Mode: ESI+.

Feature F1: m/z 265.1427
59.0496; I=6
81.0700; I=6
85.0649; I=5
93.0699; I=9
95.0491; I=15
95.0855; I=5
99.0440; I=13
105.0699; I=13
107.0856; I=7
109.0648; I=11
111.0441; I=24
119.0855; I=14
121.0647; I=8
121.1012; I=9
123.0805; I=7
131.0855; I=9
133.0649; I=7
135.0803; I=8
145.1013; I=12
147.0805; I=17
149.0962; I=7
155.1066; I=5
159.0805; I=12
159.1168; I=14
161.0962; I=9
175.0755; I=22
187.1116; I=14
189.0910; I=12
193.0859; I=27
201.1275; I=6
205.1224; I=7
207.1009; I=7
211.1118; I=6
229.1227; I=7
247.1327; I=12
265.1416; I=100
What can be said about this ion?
Composition C15H21O4+; not identified further. RT = 1.8 min.
Peak assignments: 265.1416: precursor; 247.1327: C15H19O3+; 229.1227: C15H17O2+; 211.1118: C15H15O+; 207.1009: C12H15O3+; 205.1224: C13H17O2+; 201.1275: C14H17O+; 193.0859: C11H13O3+; 189.0910: C12H13O2+; 187.1116: C13H15O+; 175.0755: C11H11O2+; 161.0962: C11H13O+; 159.1168: C12H15+; 159.0805: C11H11O+; 155.1066: C9H15O2+; 149.0962: C10H13O+; 147.0805: C10H11O+; 145.1013: C11H13+; 135.0803: C9H11O+; 133.0649: C9H9O+; 131.0855: C10H11+; 121.0647: C8H9O+; 119.0855: C9H11+; 111.0441: C6H7O2+; 109.0648: C7H9O+; 107.0856: C8H11+; 105.0699: C8H9+; 99.0440: C5H7O2+; 95.0855: C7H11+; 95.0491: C6H7O+; 93.0699: C7H9+; 85.0649: C5H9O+; 81.0700: C6H9+; 59.0496: C3H7O+

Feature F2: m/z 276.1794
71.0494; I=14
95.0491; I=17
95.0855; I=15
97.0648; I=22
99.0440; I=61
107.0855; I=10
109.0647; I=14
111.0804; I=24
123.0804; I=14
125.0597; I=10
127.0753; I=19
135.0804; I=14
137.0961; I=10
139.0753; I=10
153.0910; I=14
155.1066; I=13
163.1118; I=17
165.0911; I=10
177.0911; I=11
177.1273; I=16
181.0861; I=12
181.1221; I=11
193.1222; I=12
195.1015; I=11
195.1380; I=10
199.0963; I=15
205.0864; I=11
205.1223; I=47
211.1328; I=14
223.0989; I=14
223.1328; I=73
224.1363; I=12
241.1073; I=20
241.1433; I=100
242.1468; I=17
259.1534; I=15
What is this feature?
Likely formula C13H22O5 ([M+NH4]+, ion C13H26NO5+). RT = 1.8 min.
Peak assignments: 259.1534: C13H23O5+; 241.1433: C13H21O4+; 223.1328: C13H19O3+; 211.1328: C12H19O3+; 205.1223: C13H17O2+; 199.0963: C10H15O4+; 195.1380: C12H19O2+; 195.1015: C11H15O3+; 193.1222: C12H17O2+; 181.1221: C11H17O2+; 181.0861: C10H13O3+; 177.1273: C12H17O+; 177.0911: C11H13O2+; 165.0911: C10H13O2+; 163.1118: C11H15O+; 155.1066: C9H15O2+; 139.0753: C8H11O2+; 137.0961: C9H13O+; 135.0804: C9H11O+; 127.0753: C7H11O2+; 125.0597: C7H9O2+; 111.0804: C7H11O+; 109.0647: C7H9O+; 107.0855: C8H11+; 99.0440: C5H7O2+; 97.0648: C6H9O+; 95.0855: C7H11+; 95.0491: C6H7O+; 71.0494: C4H7O+

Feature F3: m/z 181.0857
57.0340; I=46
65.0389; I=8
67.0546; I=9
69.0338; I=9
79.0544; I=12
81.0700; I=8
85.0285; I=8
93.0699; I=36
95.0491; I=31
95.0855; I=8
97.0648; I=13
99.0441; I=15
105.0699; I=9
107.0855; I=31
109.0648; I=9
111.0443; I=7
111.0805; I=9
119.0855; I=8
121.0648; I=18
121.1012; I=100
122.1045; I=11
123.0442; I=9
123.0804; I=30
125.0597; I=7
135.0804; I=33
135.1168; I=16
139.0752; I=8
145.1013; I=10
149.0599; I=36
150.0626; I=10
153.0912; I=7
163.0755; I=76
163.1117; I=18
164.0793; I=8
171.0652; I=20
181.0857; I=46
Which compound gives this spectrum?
Composition C10H13O3+; not identified further. RT = 1.8 min.
Peak assignments: 181.0857: precursor; 163.0755: C10H11O2+; 153.0912: C9H13O2+; 149.0599: C9H9O2+; 139.0752: C8H11O2+; 135.0804: C9H11O+; 125.0597: C7H9O2+; 123.0442: C7H7O2+; 121.0648: C8H9O+; 119.0855: C9H11+; 111.0805: C7H11O+; 111.0443: C6H7O2+; 109.0648: C7H9O+; 107.0855: C8H11+; 105.0699: C8H9+; 99.0441: C5H7O2+; 97.0648: C6H9O+; 95.0855: C7H11+; 95.0491: C6H7O+; 93.0699: C7H9+; 85.0285: C4H5O2+; 81.0700: C6H9+; 79.0544: C6H7+; 69.0338: C4H5O+; 67.0546: C5H7+; 65.0389: C5H5+; 57.0340: C3H5O+

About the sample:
Organism: Homo sapiens
MS platform: Q Exactive
Material: oral cavity swab
Method: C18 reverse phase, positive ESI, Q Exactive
Time: day 5
Extract: ethanol-water (9:1)
